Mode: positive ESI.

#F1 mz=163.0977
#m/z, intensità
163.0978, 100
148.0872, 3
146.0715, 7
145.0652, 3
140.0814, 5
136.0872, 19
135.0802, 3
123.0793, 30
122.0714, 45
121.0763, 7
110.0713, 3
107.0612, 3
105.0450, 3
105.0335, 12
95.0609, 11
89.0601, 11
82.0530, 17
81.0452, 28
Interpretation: Ion formula C8H11N4+; adduct and structure open. RT = 9.0 min.
Peaks: 163.0978 C8H11N4+ (precursor); 146.0715 C8H8N3+ (loss of NH3); 136.0872 C7H10N3+ (loss of HCN); 123.0793 C6H9N3+•; 122.0714 C6H8N3+ (loss of C2H3N); 121.0763 C7H9N2+ (loss of CH2N2); 110.0713 C5H8N3+ (loss of C3H3N); 107.0612 C6H7N2+ (loss of C2H4N2); 105.0450 C6H5N2+ (loss of C2H6N2); 95.0609 C5H7N2+ (loss of C3H4N2); 81.0452 C4H5N2+ (loss of C4H6N2)

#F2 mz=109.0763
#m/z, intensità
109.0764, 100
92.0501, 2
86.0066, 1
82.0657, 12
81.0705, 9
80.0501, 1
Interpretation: Likely formula C6H8N2 ([M+H]+, ion C6H9N2+). RT = 8.9 min.
Peaks: 109.0764 C6H9N2+ (precursor); 92.0501 C6H6N+ (loss of NH3); 82.0657 C5H8N+ (loss of HCN); 80.0501 C5H6N+ (loss of CH3N)
Chance of each structure for C6H8N2 [M+H]+: Adiponitrile, N#CCCCCC#N 0.19; other 0.81

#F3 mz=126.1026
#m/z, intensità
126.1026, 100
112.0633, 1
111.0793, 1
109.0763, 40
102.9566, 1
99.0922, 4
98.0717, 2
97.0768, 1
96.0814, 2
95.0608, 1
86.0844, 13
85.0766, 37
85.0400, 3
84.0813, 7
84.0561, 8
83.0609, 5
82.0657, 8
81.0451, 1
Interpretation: Ion formula C6H12N3+; adduct and structure open. Class: Organonitrogen compounds. RT = 9.4 min.
Peaks: 126.1026 C6H12N3+ (precursor); 109.0763 C6H9N2+ (loss of NH3); 99.0922 C5H11N2+ (loss of HCN); 98.0717 C4H8N3+ (loss of C2H4); 85.0766 C4H9N2+ (loss of C2H3N); 84.0813 C5H10N+ (loss of CH2N2); 84.0561 C3H6N3+ (loss of C3H6); 83.0609 C4H7N2+ (loss of C2H5N); 82.0657 C5H8N+ (loss of CH4N2)

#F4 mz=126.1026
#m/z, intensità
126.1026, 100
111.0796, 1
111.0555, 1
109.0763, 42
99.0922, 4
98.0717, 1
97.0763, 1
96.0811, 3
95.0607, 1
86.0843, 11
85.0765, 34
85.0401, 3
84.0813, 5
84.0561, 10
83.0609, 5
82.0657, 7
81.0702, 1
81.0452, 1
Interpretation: Ion formula C6H12N3+; adduct and structure open. Class: Organonitrogen compounds. RT = 8.9 min.
Peaks: 126.1026 C6H12N3+ (precursor); 109.0763 C6H9N2+ (loss of NH3); 99.0922 C5H11N2+ (loss of HCN); 85.0765 C4H9N2+ (loss of C2H3N); 84.0813 C5H10N+ (loss of CH2N2); 84.0561 C3H6N3+ (loss of C3H6); 83.0609 C4H7N2+ (loss of C2H5N); 82.0657 C5H8N+ (loss of CH4N2)

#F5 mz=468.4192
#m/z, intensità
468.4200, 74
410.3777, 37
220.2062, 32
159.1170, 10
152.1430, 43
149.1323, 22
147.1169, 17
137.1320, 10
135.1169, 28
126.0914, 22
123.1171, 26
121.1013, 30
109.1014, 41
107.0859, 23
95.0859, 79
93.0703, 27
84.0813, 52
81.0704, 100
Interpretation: Likely formula C32H53NO ([M+H]+, ion C32H54NO+). RT = 9.6 min.
Peaks: 468.4200 C32H54NO+ (precursor); 410.3777 C29H48N+ (loss of C3H6O); 220.2062 C15H26N+; 159.1170 C12H15+; 152.1430 C10H18N+; 149.1323 C11H17+; 147.1169 C11H15+; 137.1320 C10H17+; 135.1169 C10H15+; 126.0914 C7H12NO+; 123.1171 C9H15+; 121.1013 C9H13+; 109.1014 C8H13+; 107.0859 C8H11+; 95.0859 C7H11+; 93.0703 C7H9+; 84.0813 C5H10N+; 81.0704 C6H9+

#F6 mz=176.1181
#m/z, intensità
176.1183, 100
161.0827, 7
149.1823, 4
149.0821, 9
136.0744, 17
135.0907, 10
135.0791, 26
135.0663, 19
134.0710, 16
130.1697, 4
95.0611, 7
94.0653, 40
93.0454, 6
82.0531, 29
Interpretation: Ion formula C10H14N3+; adduct and structure open. RT = 9.7 min.
Peaks: 176.1183 C10H14N3+ (precursor); 135.0791 C7H9N3+•; 134.0710 C7H8N3+ (loss of C3H6); 95.0611 C5H7N2+ (loss of C5H7N); 94.0653 C6H8N+ (loss of C4H6N2); 93.0454 C5H5N2+ (loss of C5H9N)
Chance of each structure for C10H13N3 [M+H]+: Cc1nccn1CC1(CC#N)CC1 0.10; other 0.90

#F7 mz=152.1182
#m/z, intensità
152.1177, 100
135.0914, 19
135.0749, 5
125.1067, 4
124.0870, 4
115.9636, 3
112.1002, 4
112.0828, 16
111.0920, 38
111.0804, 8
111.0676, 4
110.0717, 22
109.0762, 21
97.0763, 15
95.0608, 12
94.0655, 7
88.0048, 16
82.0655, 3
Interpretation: Ion formula C8H14N3+; adduct and structure open. RT = 9.2 min.
Peaks: 152.1177 C8H14N3+ (precursor); 135.0914 C8H11N2+ (loss of NH3); 125.1067 C7H13N2+ (loss of HCN); 124.0870 C6H10N3+ (loss of C2H4); 111.0920 C6H11N2+ (loss of C2H3N); 110.0717 C5H8N3+ (loss of C3H6); 109.0762 C6H9N2+ (loss of C2H5N); 97.0763 C5H9N2+ (loss of C3H5N); 95.0608 C5H7N2+ (loss of C3H7N); 94.0655 C6H8N+ (loss of C2H6N2); 82.0655 C5H8N+ (loss of C3H6N2)

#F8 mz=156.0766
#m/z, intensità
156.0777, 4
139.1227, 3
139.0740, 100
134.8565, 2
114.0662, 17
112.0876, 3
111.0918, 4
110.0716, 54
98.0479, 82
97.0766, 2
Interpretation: Likely formula C6H9N3O2 ([M+H]+, ion C6H10N3O2+). RT = 8.8 min.
Peaks: 156.0777 C6H10N3O2+ (precursor); 139.0740 C6H9N3O+•; 114.0662 C4H8N3O+ (loss of C2H2O); 110.0716 C5H8N3+ (loss of CH2O2)

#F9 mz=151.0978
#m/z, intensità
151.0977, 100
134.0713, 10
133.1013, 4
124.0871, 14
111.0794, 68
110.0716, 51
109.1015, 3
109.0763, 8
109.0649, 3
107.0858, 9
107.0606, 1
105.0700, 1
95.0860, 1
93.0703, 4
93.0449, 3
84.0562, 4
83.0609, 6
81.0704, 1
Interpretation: Ion formula C7H11N4+; adduct and structure open. RT = 9.3 min.
Peaks: 151.0977 C7H11N4+ (precursor); 134.0713 C7H8N3+ (loss of NH3); 124.0871 C6H10N3+ (loss of HCN); 110.0716 C5H8N3+ (loss of C2H3N); 109.0763 C6H9N2+ (loss of CH2N2); 93.0449 C5H5N2+ (loss of C2H6N2); 84.0562 C3H6N3+ (loss of C4H5N); 83.0609 C4H7N2+ (loss of C3H4N2)

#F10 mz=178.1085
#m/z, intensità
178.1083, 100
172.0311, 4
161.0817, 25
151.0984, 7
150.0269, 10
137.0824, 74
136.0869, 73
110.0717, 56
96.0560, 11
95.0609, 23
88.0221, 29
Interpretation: Tentative composition C8H12N5+. Another ion of the same compound would help confirm this. RT = 9.3 min.
Peaks: 178.1083 C8H12N5+ (precursor); 161.0817 C8H9N4+ (loss of NH3); 151.0984 C7H11N4+ (loss of HCN); 137.0824 C6H9N4+ (loss of C2H3N); 136.0869 C7H10N3+ (loss of CH2N2); 110.0717 C5H8N3+ (loss of C3H4N2); 96.0560 C4H6N3+ (loss of C4H6N2); 95.0609 C5H7N2+ (loss of C3H5N3)

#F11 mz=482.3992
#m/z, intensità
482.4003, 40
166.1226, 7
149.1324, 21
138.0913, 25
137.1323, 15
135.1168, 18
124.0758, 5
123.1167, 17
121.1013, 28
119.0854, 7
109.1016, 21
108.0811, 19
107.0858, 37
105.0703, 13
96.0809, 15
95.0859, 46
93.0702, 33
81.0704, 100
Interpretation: Likely formula C32H51NO2 ([M+H]+, ion C32H52NO2+). RT = 9.6 min.
Peaks: 482.4003 C32H52NO2+ (precursor); 166.1226 C10H16NO+; 149.1324 C11H17+; 138.0913 C8H12NO+; 137.1323 C10H17+; 135.1168 C10H15+; 124.0758 C7H10NO+; 123.1167 C9H15+; 121.1013 C9H13+; 119.0854 C9H11+; 109.1016 C8H13+; 108.0811 C7H10N+; 107.0858 C8H11+; 105.0703 C8H9+; 96.0809 C6H10N+; 95.0859 C7H11+; 93.0702 C7H9+; 81.0704 C6H9+

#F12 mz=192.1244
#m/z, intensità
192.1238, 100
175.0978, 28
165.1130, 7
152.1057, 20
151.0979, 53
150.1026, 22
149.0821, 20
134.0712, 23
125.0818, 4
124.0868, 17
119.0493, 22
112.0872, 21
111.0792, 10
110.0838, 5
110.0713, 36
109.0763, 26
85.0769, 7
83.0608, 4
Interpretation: Ion formula C9H14N5+; adduct and structure open. RT = 8.9 min.
Peaks: 192.1238 C9H14N5+ (precursor); 175.0978 C9H11N4+ (loss of NH3); 165.1130 C8H13N4+ (loss of HCN); 152.1057 C7H12N4+•; 151.0979 C7H11N4+ (loss of C2H3N); 150.1026 C8H12N3+ (loss of CH2N2); 149.0821 C7H9N4+ (loss of C2H5N); 134.0712 C7H8N3+ (loss of C2H6N2); 125.0818 C5H9N4+ (loss of C4H5N); 124.0868 C6H10N3+ (loss of C3H4N2); 112.0872 C5H10N3+ (loss of C4H4N2); 110.0713 C5H8N3+ (loss of C4H6N2); 109.0763 C6H9N2+ (loss of C3H5N3); 85.0769 C4H9N2+ (loss of C5H5N3); 83.0608 C4H7N2+ (loss of C5H7N3)

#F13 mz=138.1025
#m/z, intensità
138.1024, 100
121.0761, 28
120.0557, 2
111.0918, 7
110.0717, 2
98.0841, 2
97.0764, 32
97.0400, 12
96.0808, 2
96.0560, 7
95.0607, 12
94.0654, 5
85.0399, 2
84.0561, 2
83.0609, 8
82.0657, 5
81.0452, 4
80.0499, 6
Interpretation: Ion formula C7H12N3+; adduct and structure open. RT = 8.9 min.
Peaks: 138.1024 C7H12N3+ (precursor); 121.0761 C7H9N2+ (loss of NH3); 111.0918 C6H11N2+ (loss of HCN); 110.0717 C5H8N3+ (loss of C2H4); 97.0764 C5H9N2+ (loss of C2H3N); 96.0808 C6H10N+ (loss of CH2N2); 96.0560 C4H6N3+ (loss of C3H6); 95.0607 C5H7N2+ (loss of C2H5N); 94.0654 C6H8N+ (loss of CH4N2); 84.0561 C3H6N3+ (loss of C4H6); 83.0609 C4H7N2+ (loss of C3H5N); 82.0657 C5H8N+ (loss of C2H4N2); 81.0452 C4H5N2+ (loss of C3H7N); 80.0499 C5H6N+ (loss of C2H6N2)

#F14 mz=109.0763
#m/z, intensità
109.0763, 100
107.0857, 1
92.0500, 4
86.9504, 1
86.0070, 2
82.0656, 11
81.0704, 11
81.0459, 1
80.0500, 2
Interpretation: Likely formula C6H8N2 ([M+H]+, ion C6H9N2+). RT = 9.5 min.
Peaks: 109.0763 C6H9N2+ (precursor); 92.0500 C6H6N+ (loss of NH3); 82.0656 C5H8N+ (loss of HCN); 81.0459 C4H5N2+ (loss of C2H4); 80.0500 C5H6N+ (loss of CH3N)
Chance of each structure for C6H8N2 [M+H]+: Adiponitrile, N#CCCCCC#N 0.19; other 0.81

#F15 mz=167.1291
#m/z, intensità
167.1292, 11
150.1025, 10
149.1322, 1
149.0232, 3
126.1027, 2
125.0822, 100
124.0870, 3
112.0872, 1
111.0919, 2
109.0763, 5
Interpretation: Likely formula C8H14N4 ([M+H]+, ion C8H15N4+). RT = 8.8 min.
Peaks: 167.1292 C8H15N4+ (precursor); 150.1025 C8H12N3+ (loss of NH3); 125.0822 C5H9N4+ (loss of C3H6); 109.0763 C6H9N2+ (loss of C2H6N2)

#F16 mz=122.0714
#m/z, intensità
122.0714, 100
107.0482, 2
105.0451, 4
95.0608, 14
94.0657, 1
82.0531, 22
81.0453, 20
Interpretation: Ion formula C6H8N3+; adduct and structure open. RT = 9.4 min.
Peaks: 122.0714 C6H8N3+ (precursor); 105.0451 C6H5N2+ (loss of NH3); 95.0608 C5H7N2+ (loss of HCN); 81.0453 C4H5N2+ (loss of C2H3N)

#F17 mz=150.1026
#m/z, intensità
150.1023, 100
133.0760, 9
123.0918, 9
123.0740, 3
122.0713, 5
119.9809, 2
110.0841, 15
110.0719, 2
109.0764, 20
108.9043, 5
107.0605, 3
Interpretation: Ion formula C8H12N3+; adduct and structure open. RT = 9.1 min.
Peaks: 150.1023 C8H12N3+ (precursor); 133.0760 C8H9N2+ (loss of NH3); 123.0918 C7H11N2+ (loss of HCN); 122.0713 C6H8N3+ (loss of C2H4); 110.0719 C5H8N3+ (loss of C3H4); 109.0764 C6H9N2+ (loss of C2H3N); 107.0605 C6H7N2+ (loss of C2H5N)

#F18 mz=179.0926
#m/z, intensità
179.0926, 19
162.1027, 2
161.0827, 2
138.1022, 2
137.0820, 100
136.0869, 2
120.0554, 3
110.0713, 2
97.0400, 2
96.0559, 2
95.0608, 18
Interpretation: Ion formula C8H11N4O+; adduct and structure open. RT = 8.9 min.
Peaks: 179.0926 C8H11N4O+ (precursor); 137.0820 C6H9N4+ (loss of C2H2O); 95.0608 C5H7N2+ (loss of C3H4N2O)

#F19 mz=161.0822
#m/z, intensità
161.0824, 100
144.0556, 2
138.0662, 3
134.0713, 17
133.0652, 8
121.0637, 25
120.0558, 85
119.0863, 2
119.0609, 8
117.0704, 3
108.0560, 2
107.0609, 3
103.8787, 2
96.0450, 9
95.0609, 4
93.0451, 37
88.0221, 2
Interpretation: Ion formula C8H9N4+; adduct and structure open. RT = 9.2 min.
Peaks: 161.0824 C8H9N4+ (precursor); 134.0713 C7H8N3+ (loss of HCN); 121.0637 C6H7N3+•; 120.0558 C6H6N3+ (loss of C2H3N); 119.0609 C7H7N2+ (loss of CH2N2); 95.0609 C5H7N2+ (loss of C3H2N2); 93.0451 C5H5N2+ (loss of C3H4N2)

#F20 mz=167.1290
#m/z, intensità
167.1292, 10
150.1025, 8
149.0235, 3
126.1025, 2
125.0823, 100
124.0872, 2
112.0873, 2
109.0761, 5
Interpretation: Likely formula C8H14N4 ([M+H]+, ion C8H15N4+). RT = 9.6 min.
Peaks: 167.1292 C8H15N4+ (precursor); 150.1025 C8H12N3+ (loss of NH3); 125.0823 C5H9N4+ (loss of C3H6); 109.0761 C6H9N2+ (loss of C2H6N2)

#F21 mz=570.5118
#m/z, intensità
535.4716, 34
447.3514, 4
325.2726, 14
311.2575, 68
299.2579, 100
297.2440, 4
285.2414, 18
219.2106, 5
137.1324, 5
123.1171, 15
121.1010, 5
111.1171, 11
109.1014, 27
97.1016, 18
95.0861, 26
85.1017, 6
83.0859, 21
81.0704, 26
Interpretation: Likely formula C34H64O5 ([M+NH4]+, ion C34H68NO5+). RT = 9.3 min.
Peaks: 535.4716 C34H63O4+ (loss of H2O + NH3); 311.2575 C19H35O3+; 299.2579 C18H35O3+; 219.2106 C16H27+; 137.1324 C10H17+; 123.1171 C9H15+; 121.1010 C9H13+; 111.1171 C8H15+; 109.1014 C8H13+; 97.1016 C7H13+; 95.0861 C7H11+; 85.1017 C6H13+; 83.0859 C6H11+; 81.0704 C6H9+

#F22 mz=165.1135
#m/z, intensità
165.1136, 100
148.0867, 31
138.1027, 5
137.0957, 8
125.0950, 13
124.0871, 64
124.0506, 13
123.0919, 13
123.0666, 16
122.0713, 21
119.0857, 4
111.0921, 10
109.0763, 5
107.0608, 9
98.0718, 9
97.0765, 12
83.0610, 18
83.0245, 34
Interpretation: Ion formula C8H13N4+; adduct and structure open. RT = 9.1 min.
Peaks: 165.1136 C8H13N4+ (precursor); 148.0867 C8H10N3+ (loss of NH3); 138.1027 C7H12N3+ (loss of HCN); 137.0957 C7H11N3+•; 124.0871 C6H10N3+ (loss of C2H3N); 123.0919 C7H11N2+ (loss of CH2N2); 123.0666 C5H7N4+ (loss of C3H6); 122.0713 C6H8N3+ (loss of C2H5N); 111.0921 C6H11N2+ (loss of C2H2N2); 109.0763 C6H9N2+ (loss of C2H4N2); 107.0608 C6H7N2+ (loss of C2H6N2); 98.0718 C4H8N3+ (loss of C4H5N); 97.0765 C5H9N2+ (loss of C3H4N2); 83.0610 C4H7N2+ (loss of C4H6N2)

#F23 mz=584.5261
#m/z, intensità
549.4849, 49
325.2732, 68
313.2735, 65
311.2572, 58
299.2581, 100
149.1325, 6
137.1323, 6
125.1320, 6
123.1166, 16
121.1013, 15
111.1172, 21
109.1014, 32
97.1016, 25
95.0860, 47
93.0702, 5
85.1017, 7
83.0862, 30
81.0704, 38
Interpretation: Likely formula C35H66O5 ([M+NH4]+, ion C35H70NO5+). Class: Glycerolipids. RT = 9.4 min.
Peaks: 325.2732 C20H37O3+; 313.2735 C19H37O3+; 299.2581 C18H35O3+; 149.1325 C11H17+; 137.1323 C10H17+; 125.1320 C9H17+; 123.1166 C9H15+; 121.1013 C9H13+; 111.1172 C8H15+; 109.1014 C8H13+; 97.1016 C7H13+; 95.0860 C7H11+; 93.0702 C7H9+; 85.1017 C6H13+; 83.0862 C6H11+; 81.0704 C6H9+

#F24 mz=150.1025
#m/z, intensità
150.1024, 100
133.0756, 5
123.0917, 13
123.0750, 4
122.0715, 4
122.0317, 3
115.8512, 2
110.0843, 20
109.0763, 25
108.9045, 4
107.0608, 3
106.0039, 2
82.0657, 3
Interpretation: Ion formula C8H12N3+; adduct and structure open. RT = 9.6 min.
Peaks: 150.1024 C8H12N3+ (precursor); 133.0756 C8H9N2+ (loss of NH3); 123.0917 C7H11N2+ (loss of HCN); 122.0715 C6H8N3+ (loss of C2H4); 109.0763 C6H9N2+ (loss of C2H3N); 107.0608 C6H7N2+ (loss of C2H5N); 82.0657 C5H8N+ (loss of C3H4N2)

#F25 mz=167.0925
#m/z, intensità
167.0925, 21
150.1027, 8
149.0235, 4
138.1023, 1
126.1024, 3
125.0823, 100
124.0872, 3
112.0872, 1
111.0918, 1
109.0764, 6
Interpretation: Likely formula C7H10N4O ([M+H]+, ion C7H11N4O+). RT = 8.9 min.
Peaks: 167.0925 C7H11N4O+ (precursor); 125.0823 C5H9N4+ (loss of C2H2O); 109.0764 C6H9N2+ (loss of CH2N2O)
Chance of each structure for C7H10N4O [M+H]+: CC(=O)Nc1nc(C)nc(C)n1 (in silico) 0.06; CC(=O)Nc1nnc(C)c(C)n1 (in silico) 0.05; N-[6-(methylamino)pyrimidin-4-yl]acetamide, CNc1cc(NC(C)=O)ncn1 0.04; other 0.85

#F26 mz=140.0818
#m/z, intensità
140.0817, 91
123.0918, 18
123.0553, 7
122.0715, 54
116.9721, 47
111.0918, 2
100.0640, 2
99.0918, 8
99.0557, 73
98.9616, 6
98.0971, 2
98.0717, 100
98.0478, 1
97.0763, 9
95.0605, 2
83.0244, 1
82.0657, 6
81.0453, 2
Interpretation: Ion formula C6H10N3O+; adduct and structure open. RT = 9.2 min.
Peaks: 140.0817 C6H10N3O+ (precursor); 123.0553 C6H7N2O+ (loss of NH3); 122.0715 C6H8N3+ (loss of H2O); 99.0557 C4H7N2O+ (loss of C2H3N); 98.0717 C4H8N3+ (loss of C2H2O); 97.0763 C5H9N2+ (loss of HNCO); 82.0657 C5H8N+ (loss of CH2N2O)

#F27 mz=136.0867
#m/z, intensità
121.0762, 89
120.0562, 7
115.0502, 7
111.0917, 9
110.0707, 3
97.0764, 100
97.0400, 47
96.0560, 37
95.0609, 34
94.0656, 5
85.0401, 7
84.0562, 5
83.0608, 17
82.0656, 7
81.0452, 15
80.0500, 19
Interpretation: Ion formula C7H10N3+; adduct and structure open. RT = 9.2 min.
Peaks: 120.0562 C6H6N3+ (loss of CH4); 97.0764 C5H9N2+ (loss of C2HN); 96.0560 C4H6N3+ (loss of C3H4); 95.0609 C5H7N2+ (loss of C2H3N); 94.0656 C6H8N+ (loss of CH2N2); 84.0562 C3H6N3+ (loss of C4H4); 83.0608 C4H7N2+ (loss of C3H3N); 82.0656 C5H8N+ (loss of C2H2N2); 81.0452 C4H5N2+ (loss of C3H5N); 80.0500 C5H6N+ (loss of C2H4N2)

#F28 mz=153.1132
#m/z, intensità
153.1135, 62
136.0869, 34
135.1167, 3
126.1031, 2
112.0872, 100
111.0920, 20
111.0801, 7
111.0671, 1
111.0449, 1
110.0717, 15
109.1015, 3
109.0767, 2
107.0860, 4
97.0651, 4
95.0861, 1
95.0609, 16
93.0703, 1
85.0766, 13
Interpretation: Tentative composition C7H13N4+. RT = 9.1 min.
Peaks: 153.1135 C7H13N4+ (precursor); 136.0869 C7H10N3+ (loss of NH3); 112.0872 C5H10N3+ (loss of C2H3N); 111.0920 C6H11N2+ (loss of CH2N2); 110.0717 C5H8N3+ (loss of C2H5N); 95.0609 C5H7N2+ (loss of C2H6N2); 85.0766 C4H9N2+ (loss of C3H4N2)

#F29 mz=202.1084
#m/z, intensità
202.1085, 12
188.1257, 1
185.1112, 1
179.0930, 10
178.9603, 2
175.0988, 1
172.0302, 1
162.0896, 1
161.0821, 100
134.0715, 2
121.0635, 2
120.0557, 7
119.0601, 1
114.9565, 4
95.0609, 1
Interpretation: Ion formula C10H12N5+; adduct and structure open. RT = 9.5 min.
Peaks: 202.1085 C10H12N5+ (precursor); 161.0821 C8H9N4+ (loss of C2H3N); 120.0557 C6H6N3+ (loss of C4H6N2)

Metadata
Organism: Streptomyces albus
Mass spectrometer: Q Exactive
Study design: Streptomyces albus J1074 was grown on ISP2 agar for 6 days and extracted with butanol and methanol. An uninoculated ISP2 agar extract serves as the medium blank for metabolite profiling.
Preparation in this study: Grown on ISP2 agar 6 days; extracted with butanol or methanol; Q Exactive LC-MS/MS.
Medium: ISP2 agar
Time: 6 days
Strain: J1074
Project: Streptomyces albus J1074
